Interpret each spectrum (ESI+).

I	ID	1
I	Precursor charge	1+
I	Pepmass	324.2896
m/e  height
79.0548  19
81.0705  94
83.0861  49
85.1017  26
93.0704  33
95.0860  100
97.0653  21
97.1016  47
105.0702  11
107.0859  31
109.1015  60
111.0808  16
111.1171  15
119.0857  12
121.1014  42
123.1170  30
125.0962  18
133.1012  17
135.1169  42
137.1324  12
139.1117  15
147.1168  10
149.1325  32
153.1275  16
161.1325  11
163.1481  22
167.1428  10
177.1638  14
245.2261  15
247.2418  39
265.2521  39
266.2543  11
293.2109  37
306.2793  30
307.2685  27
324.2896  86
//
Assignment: Ion formula C20H38NO2+; adduct and structure open. Estimated probability 0.99. Retention time: 5.5 min.
Peak assignments: m/z 79.0548 C6H7+; m/z 81.0705 C6H9+; m/z 83.0861 C6H11+; m/z 85.1017 C6H13+; m/z 93.0704 C7H9+; m/z 95.0860 C7H11+; m/z 97.0653 C6H9O+; m/z 97.1016 C7H13+; m/z 105.0702 C8H9+; m/z 107.0859 C8H11+; m/z 109.1015 C8H13+; m/z 111.0808 C7H11O+; m/z 111.1171 C8H15+; m/z 119.0857 C9H11+; m/z 123.1170 C9H15+; m/z 133.1012 C10H13+; m/z 135.1169 C10H15+; m/z 137.1324 C10H17+; m/z 139.1117 C9H15O+; m/z 147.1168 C11H15+; m/z 149.1325 C11H17+; m/z 153.1275 C10H17O+; m/z 161.1325 C12H17+; m/z 163.1481 C12H19+; m/z 167.1428 C11H19O+; m/z 177.1638 C13H21+; m/z 245.2261 C18H29+ (loss of C2H9NO2); m/z 247.2418 C18H31+ (loss of C2H7NO2); m/z 265.2521 C18H33O+ (loss of C2H5NO); m/z 306.2793 C20H36NO+ (loss of H2O); m/z 324.2896 C20H38NO2+ (precursor)

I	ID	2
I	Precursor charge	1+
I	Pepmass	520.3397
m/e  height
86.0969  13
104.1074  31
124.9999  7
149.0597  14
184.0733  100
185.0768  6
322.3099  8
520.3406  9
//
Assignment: [M+H]+ of LPC 18:2, C26H50NO7P (rule-based lipid annotation). Retention time: 5.1 min.
Peak assignments: m/z 86.0969 C5H12N+; m/z 104.1074 C5H14NO+; m/z 124.9999 C2H6O4P+; m/z 149.0597 C9H9O2+; m/z 184.0733 C5H15NO4P+; m/z 322.3099 C21H40NO+; m/z 520.3406 C26H51NO7P+ (precursor)

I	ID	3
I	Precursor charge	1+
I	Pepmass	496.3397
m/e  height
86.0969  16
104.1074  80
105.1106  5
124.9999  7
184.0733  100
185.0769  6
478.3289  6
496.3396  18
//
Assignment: Level 3: LPC 16:0 | C24H50NO7P | [M+H]+. Retention time: 5.2 min.
Peak assignments: m/z 86.0969 C5H12N+; m/z 104.1074 C5H14NO+; m/z 124.9999 C2H6O4P+; m/z 184.0733 C5H15NO4P+; m/z 478.3289 C24H49NO6P+ (loss of H2O); m/z 496.3396 C24H51NO7P+ (precursor)

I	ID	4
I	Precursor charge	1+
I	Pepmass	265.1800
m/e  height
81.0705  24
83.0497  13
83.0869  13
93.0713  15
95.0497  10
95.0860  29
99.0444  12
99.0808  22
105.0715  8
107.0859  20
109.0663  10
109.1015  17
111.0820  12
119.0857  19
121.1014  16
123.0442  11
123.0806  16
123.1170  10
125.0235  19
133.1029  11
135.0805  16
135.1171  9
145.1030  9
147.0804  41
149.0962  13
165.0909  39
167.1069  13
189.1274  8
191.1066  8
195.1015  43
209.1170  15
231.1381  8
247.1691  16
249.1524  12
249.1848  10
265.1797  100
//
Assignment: Ion formula C16H25O3+; adduct and structure open. Estimated probability 1.00. Retention time: 5.1 min.
Peak assignments: m/z 81.0705 C6H9+; m/z 83.0497 C5H7O+; m/z 95.0497 C6H7O+; m/z 95.0860 C7H11+; m/z 99.0444 C5H7O2+; m/z 99.0808 C6H11O+; m/z 107.0859 C8H11+; m/z 109.1015 C8H13+; m/z 119.0857 C9H11+; m/z 123.0442 C7H7O2+; m/z 123.1170 C9H15+; m/z 125.0235 C6H5O3+; m/z 135.1171 C10H15+; m/z 147.0804 C10H11O+; m/z 149.0962 C10H13O+; m/z 165.0909 C10H13O2+; m/z 167.1069 C10H15O2+ (loss of C6H10O); m/z 189.1274 C13H17O+ (loss of C3H8O2); m/z 191.1066 C12H15O2+ (loss of C4H10O); m/z 195.1015 C11H15O3+ (loss of C5H10); m/z 209.1170 C12H17O3+ (loss of C4H8); m/z 231.1381 C15H19O2+ (loss of CH6O); m/z 247.1691 C16H23O2+ (loss of H2O); m/z 265.1797 C16H25O3+ (precursor)

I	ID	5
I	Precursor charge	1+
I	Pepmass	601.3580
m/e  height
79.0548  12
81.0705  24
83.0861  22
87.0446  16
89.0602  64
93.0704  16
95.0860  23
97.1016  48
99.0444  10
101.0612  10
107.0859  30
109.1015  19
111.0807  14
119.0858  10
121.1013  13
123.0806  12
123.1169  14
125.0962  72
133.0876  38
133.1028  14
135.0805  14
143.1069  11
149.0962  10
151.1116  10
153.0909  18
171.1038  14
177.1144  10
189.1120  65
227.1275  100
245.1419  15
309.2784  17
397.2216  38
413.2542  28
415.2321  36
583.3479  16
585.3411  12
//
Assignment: Ion formula C31H53O11+; adduct and structure open. This ion alone may not settle the call. Estimated probability 0.95. Retention time: 5.1 min.
Peak assignments: m/z 79.0548 C6H7+; m/z 81.0705 C6H9+; m/z 83.0861 C6H11+; m/z 87.0446 C4H7O2+; m/z 89.0602 C4H9O2+; m/z 93.0704 C7H9+; m/z 95.0860 C7H11+; m/z 97.1016 C7H13+; m/z 99.0444 C5H7O2+; m/z 107.0859 C8H11+; m/z 109.1015 C8H13+; m/z 111.0807 C7H11O+; m/z 119.0858 C9H11+; m/z 123.1169 C9H15+; m/z 143.1069 C8H15O2+; m/z 149.0962 C10H13O+; m/z 151.1116 C10H15O+; m/z 153.0909 C9H13O2+; m/z 189.1120 C9H17O4+; m/z 227.1275 C12H19O4+; m/z 309.2784 C20H37O2+; m/z 397.2216 C21H33O7+; m/z 413.2542 C22H37O7+; m/z 415.2321 C21H35O8+; m/z 583.3479 C31H51O10+ (loss of H2O)

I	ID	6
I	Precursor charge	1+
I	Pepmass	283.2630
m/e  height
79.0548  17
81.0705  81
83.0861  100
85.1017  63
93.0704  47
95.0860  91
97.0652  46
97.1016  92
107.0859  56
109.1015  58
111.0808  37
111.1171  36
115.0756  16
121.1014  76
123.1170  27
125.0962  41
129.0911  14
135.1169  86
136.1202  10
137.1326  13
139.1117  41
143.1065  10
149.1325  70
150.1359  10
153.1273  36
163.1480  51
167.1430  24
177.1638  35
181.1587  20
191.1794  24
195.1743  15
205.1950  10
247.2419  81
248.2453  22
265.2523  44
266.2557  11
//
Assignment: Ion formula C18H35O2+; adduct and structure open. Estimated probability 1.00. Retention time: 5.5 min.
Peak assignments: m/z 79.0548 C6H7+; m/z 81.0705 C6H9+; m/z 83.0861 C6H11+; m/z 85.1017 C6H13+; m/z 93.0704 C7H9+; m/z 95.0860 C7H11+; m/z 97.0652 C6H9O+; m/z 97.1016 C7H13+; m/z 107.0859 C8H11+; m/z 109.1015 C8H13+; m/z 111.0808 C7H11O+; m/z 111.1171 C8H15+; m/z 115.0756 C6H11O2+; m/z 123.1170 C9H15+; m/z 129.0911 C7H13O2+; m/z 135.1169 C10H15+; m/z 137.1326 C10H17+; m/z 139.1117 C9H15O+; m/z 143.1065 C8H15O2+; m/z 149.1325 C11H17+; m/z 153.1273 C10H17O+; m/z 167.1430 C11H19O+; m/z 181.1587 C12H21O+; m/z 195.1743 C13H23O+ (loss of C5H12O); m/z 205.1950 C15H25+ (loss of C3H10O2); m/z 247.2419 C18H31+ (loss of 2 H2O); m/z 265.2523 C18H33O+ (loss of H2O)

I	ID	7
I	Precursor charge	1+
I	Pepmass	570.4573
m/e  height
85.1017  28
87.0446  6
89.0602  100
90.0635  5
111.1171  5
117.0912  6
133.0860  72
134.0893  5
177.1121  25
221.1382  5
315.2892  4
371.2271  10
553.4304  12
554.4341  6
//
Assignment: Level 3: related to the [M+NH4]+ ion of Polidocanol, CCCCCCCCCCCCOCCOCCOCCOCCOCCOCCOCCOCCOCCO, with -CH2O (-30.0106 Da). So [M+NH4]+ of C29H60O9. The scaffold is a hypothesis. Retention time: 5.5 min.
Peak assignments: m/z 85.1017 C6H13+; m/z 87.0446 C4H7O2+; m/z 89.0602 C4H9O2+; m/z 111.1171 C8H15+; m/z 117.0912 C6H13O2+; m/z 133.0860 C6H13O3+; m/z 177.1121 C8H17O4+; m/z 221.1382 C10H21O5+; m/z 371.2271 C16H35O9+; m/z 553.4304 C29H61O9+ (loss of NH3)

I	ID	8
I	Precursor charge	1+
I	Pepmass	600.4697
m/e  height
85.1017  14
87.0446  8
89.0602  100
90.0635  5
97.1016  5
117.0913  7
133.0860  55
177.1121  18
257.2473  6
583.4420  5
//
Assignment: Ion formula C30H66NO10+; adduct and structure open. Likely class: Organooxygen compounds. Estimated probability 1.00. Retention time: 5.5 min.
Peak assignments: m/z 85.1017 C6H13+; m/z 87.0446 C4H7O2+; m/z 89.0602 C4H9O2+; m/z 97.1016 C7H13+; m/z 117.0913 C6H13O2+; m/z 133.0860 C6H13O3+; m/z 177.1121 C8H17O4+; m/z 257.2473 C16H33O2+; m/z 583.4420 C30H63O10+ (loss of NH3)

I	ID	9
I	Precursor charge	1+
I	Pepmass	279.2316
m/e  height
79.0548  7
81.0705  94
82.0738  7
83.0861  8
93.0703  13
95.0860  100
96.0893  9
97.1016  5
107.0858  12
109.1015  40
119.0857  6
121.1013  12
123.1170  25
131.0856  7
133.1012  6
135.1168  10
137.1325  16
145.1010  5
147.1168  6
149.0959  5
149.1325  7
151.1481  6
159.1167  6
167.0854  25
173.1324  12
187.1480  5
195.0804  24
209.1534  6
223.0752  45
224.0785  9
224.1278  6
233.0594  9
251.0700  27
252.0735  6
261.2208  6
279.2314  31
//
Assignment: Ion formula C18H31O2+; adduct and structure open. Estimated probability 1.00. Retention time: 5.2 min.
Peak assignments: m/z 79.0548 C6H7+; m/z 81.0705 C6H9+; m/z 83.0861 C6H11+; m/z 93.0703 C7H9+; m/z 95.0860 C7H11+; m/z 97.1016 C7H13+; m/z 107.0858 C8H11+; m/z 109.1015 C8H13+; m/z 119.0857 C9H11+; m/z 123.1170 C9H15+; m/z 131.0856 C10H11+; m/z 133.1012 C10H13+; m/z 135.1168 C10H15+; m/z 137.1325 C10H17+; m/z 145.1010 C11H13+; m/z 147.1168 C11H15+; m/z 149.0959 C10H13O+; m/z 149.1325 C11H17+; m/z 151.1481 C11H19+; m/z 209.1534 C13H21O2+ (loss of C5H10); m/z 261.2208 C18H29O+ (loss of H2O); m/z 279.2314 C18H31O2+ (precursor)

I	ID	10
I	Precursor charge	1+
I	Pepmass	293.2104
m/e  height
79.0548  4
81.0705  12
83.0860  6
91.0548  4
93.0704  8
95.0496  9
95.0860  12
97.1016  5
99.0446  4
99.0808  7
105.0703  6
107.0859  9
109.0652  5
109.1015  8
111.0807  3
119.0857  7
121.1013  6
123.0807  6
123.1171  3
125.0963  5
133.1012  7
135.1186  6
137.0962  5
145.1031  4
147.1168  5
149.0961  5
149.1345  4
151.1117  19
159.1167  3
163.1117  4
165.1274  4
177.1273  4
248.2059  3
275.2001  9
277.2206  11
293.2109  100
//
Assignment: Ion formula C18H29O3+; adduct and structure open. Likely class: Fatty Acyls. Estimated probability 1.00. Retention time: 5.2 min.
Peak assignments: m/z 79.0548 C6H7+; m/z 81.0705 C6H9+; m/z 83.0860 C6H11+; m/z 91.0548 C7H7+; m/z 93.0704 C7H9+; m/z 95.0496 C6H7O+; m/z 95.0860 C7H11+; m/z 97.1016 C7H13+; m/z 99.0446 C5H7O2+; m/z 99.0808 C6H11O+; m/z 105.0703 C8H9+; m/z 107.0859 C8H11+; m/z 109.0652 C7H9O+; m/z 109.1015 C8H13+; m/z 111.0807 C7H11O+; m/z 119.0857 C9H11+; m/z 123.1171 C9H15+; m/z 133.1012 C10H13+; m/z 137.0962 C9H13O+; m/z 147.1168 C11H15+; m/z 149.0961 C10H13O+; m/z 151.1117 C10H15O+; m/z 159.1167 C12H15+; m/z 163.1117 C11H15O+; m/z 165.1274 C11H17O+; m/z 177.1273 C12H17O+; m/z 275.2001 C18H27O2+ (loss of H2O); m/z 293.2109 C18H29O3+ (precursor)

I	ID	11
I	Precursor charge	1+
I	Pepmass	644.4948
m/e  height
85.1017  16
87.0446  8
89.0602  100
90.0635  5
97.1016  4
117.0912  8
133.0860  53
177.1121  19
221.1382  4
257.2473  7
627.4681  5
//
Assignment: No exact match. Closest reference: Polidocanol, CCCCCCCCCCCCOCCOCCOCCOCCOCCOCCOCCOCCOCCO ([M+NH4]+ 600.4681), shifted by +44.0262 (+C2H4O). Formula C32H66O11, [M+NH4]+. Treat the relationship as a lead only. Retention time: 5.5 min.
Peak assignments: m/z 85.1017 C6H13+; m/z 87.0446 C4H7O2+; m/z 89.0602 C4H9O2+; m/z 97.1016 C7H13+; m/z 117.0912 C6H13O2+; m/z 133.0860 C6H13O3+; m/z 177.1121 C8H17O4+; m/z 221.1382 C10H21O5+; m/z 257.2473 C16H33O2+; m/z 627.4681 C32H67O11+ (loss of NH3)

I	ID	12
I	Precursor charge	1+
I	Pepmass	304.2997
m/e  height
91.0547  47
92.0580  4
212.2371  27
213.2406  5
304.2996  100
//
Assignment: Ion formula C21H38N+; adduct and structure open. Likely class: Benzene and substituted derivatives. Estimated probability 1.00. Retention time: 5.2 min.
Peak assignments: m/z 91.0547 C7H7+; m/z 212.2371 C14H30N+ (loss of C7H8); m/z 304.2996 C21H38N+ (precursor)

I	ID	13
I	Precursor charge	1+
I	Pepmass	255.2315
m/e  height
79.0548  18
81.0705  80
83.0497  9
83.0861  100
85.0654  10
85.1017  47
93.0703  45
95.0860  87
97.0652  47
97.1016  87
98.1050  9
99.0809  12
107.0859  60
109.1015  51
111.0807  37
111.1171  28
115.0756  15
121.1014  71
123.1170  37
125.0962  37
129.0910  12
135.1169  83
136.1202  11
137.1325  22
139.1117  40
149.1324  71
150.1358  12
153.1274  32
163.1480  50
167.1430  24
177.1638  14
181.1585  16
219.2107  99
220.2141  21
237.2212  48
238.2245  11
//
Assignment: Ion formula C16H31O2+; adduct and structure open. Likely class: Fatty Acyls. Estimated probability 1.00. Retention time: 5.2 min.
Peak assignments: m/z 79.0548 C6H7+; m/z 81.0705 C6H9+; m/z 83.0497 C5H7O+; m/z 83.0861 C6H11+; m/z 85.0654 C5H9O+; m/z 85.1017 C6H13+; m/z 93.0703 C7H9+; m/z 95.0860 C7H11+; m/z 97.0652 C6H9O+; m/z 97.1016 C7H13+; m/z 99.0809 C6H11O+; m/z 107.0859 C8H11+; m/z 109.1015 C8H13+; m/z 111.0807 C7H11O+; m/z 111.1171 C8H15+; m/z 115.0756 C6H11O2+; m/z 123.1170 C9H15+; m/z 129.0910 C7H13O2+; m/z 135.1169 C10H15+; m/z 137.1325 C10H17+; m/z 139.1117 C9H15O+; m/z 153.1274 C10H17O+; m/z 167.1430 C11H19O+ (loss of C5H12O); m/z 177.1638 C13H21+ (loss of C3H10O2); m/z 181.1585 C12H21O+ (loss of C4H10O); m/z 219.2107 C16H27+ (loss of 2 H2O); m/z 237.2212 C16H29O+ (loss of H2O)

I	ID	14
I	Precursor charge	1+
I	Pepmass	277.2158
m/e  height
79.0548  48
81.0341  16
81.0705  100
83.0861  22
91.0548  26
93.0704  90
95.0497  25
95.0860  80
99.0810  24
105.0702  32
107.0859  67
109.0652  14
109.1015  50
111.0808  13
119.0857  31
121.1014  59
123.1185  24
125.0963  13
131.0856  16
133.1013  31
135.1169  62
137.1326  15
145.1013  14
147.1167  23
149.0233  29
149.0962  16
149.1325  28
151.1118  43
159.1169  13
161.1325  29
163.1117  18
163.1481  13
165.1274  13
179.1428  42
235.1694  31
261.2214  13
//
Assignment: No confident match or formula. Retention time: 5.3 min.

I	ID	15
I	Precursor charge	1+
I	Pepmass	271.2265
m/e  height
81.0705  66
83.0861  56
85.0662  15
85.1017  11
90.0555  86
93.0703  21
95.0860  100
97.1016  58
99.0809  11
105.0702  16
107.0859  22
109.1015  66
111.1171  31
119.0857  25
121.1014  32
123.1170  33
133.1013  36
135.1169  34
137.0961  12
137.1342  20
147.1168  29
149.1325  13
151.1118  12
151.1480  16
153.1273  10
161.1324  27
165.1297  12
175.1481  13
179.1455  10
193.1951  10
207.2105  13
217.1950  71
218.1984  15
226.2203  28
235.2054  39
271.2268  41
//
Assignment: C16H31O3+; most likely C16H30O3 as [M+H]+. No structure assigned. Estimated probability 0.92. Retention time: 5.2 min.
Peak assignments: m/z 81.0705 C6H9+; m/z 83.0861 C6H11+; m/z 85.1017 C6H13+; m/z 93.0703 C7H9+; m/z 95.0860 C7H11+; m/z 97.1016 C7H13+; m/z 99.0809 C6H11O+; m/z 105.0702 C8H9+; m/z 107.0859 C8H11+; m/z 109.1015 C8H13+; m/z 111.1171 C8H15+; m/z 119.0857 C9H11+; m/z 123.1170 C9H15+; m/z 133.1013 C10H13+; m/z 135.1169 C10H15+; m/z 137.0961 C9H13O+; m/z 147.1168 C11H15+; m/z 149.1325 C11H17+; m/z 151.1480 C11H19+; m/z 153.1273 C10H17O+; m/z 175.1481 C13H19+ (loss of C3H12O3); m/z 193.1951 C14H25+ (loss of C2H6O3); m/z 207.2105 C15H27+ (loss of CH2O2 + H2O); m/z 217.1950 C16H25+ (loss of 3 H2O); m/z 235.2054 C16H27O+ (loss of 2 H2O); m/z 271.2268 C16H31O3+ (precursor)

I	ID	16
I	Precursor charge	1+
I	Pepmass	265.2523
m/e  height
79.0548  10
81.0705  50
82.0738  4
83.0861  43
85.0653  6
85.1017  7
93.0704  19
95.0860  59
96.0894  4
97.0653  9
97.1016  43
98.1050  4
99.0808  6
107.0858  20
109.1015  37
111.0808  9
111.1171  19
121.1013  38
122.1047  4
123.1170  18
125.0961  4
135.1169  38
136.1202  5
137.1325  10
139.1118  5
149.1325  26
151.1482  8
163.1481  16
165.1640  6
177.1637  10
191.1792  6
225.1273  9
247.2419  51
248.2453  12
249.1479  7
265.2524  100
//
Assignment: Ion formula C18H33O+; adduct and structure open. Estimated probability 1.00. Retention time: 5.5 min.
Peak assignments: m/z 79.0548 C6H7+; m/z 81.0705 C6H9+; m/z 83.0861 C6H11+; m/z 85.0653 C5H9O+; m/z 85.1017 C6H13+; m/z 93.0704 C7H9+; m/z 95.0860 C7H11+; m/z 97.0653 C6H9O+; m/z 97.1016 C7H13+; m/z 99.0808 C6H11O+; m/z 107.0858 C8H11+; m/z 109.1015 C8H13+; m/z 111.0808 C7H11O+; m/z 111.1171 C8H15+; m/z 123.1170 C9H15+; m/z 135.1169 C10H15+; m/z 137.1325 C10H17+; m/z 139.1118 C9H15O+; m/z 149.1325 C11H17+; m/z 151.1482 C11H19+; m/z 163.1481 C12H19+; m/z 165.1640 C12H21+; m/z 177.1637 C13H21+ (loss of C5H12O); m/z 191.1792 C14H23+ (loss of C4H10O); m/z 247.2419 C18H31+ (loss of H2O); m/z 265.2524 C18H33O+ (precursor)

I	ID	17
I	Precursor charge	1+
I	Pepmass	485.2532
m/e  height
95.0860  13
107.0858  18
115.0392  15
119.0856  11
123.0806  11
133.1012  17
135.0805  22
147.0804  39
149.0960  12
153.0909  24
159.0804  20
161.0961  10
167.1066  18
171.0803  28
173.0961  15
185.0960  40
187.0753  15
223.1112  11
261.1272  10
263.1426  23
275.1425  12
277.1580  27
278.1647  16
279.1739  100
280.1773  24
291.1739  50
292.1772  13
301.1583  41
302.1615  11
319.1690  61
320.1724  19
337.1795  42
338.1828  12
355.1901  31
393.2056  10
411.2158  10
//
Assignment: Not annotated. Retention time: 5.2 min.

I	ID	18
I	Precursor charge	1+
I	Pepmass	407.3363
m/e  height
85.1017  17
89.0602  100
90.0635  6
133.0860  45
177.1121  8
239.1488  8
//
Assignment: Level 3: C22H46O6 | [M+H]+ | Laureth-5 or isomer | CCCCCCCCCCCCOCCOCCOCCOCCOCCO Chain, branch and double-bond positions are not determined. Compound class: Organic oxygen compounds > Organooxygen compounds. Retention time: 5.4 min.
Peak assignments: m/z 85.1017 C6H13+; m/z 239.1488 C10H23O6+

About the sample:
Listed for the study as a whole: Homo sapiens, environmental samples
Acquired on: Orbitrap (Q-Exactive)
Study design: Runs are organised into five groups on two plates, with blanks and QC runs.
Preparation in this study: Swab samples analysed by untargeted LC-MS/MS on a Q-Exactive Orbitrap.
Material: swab
MassIVE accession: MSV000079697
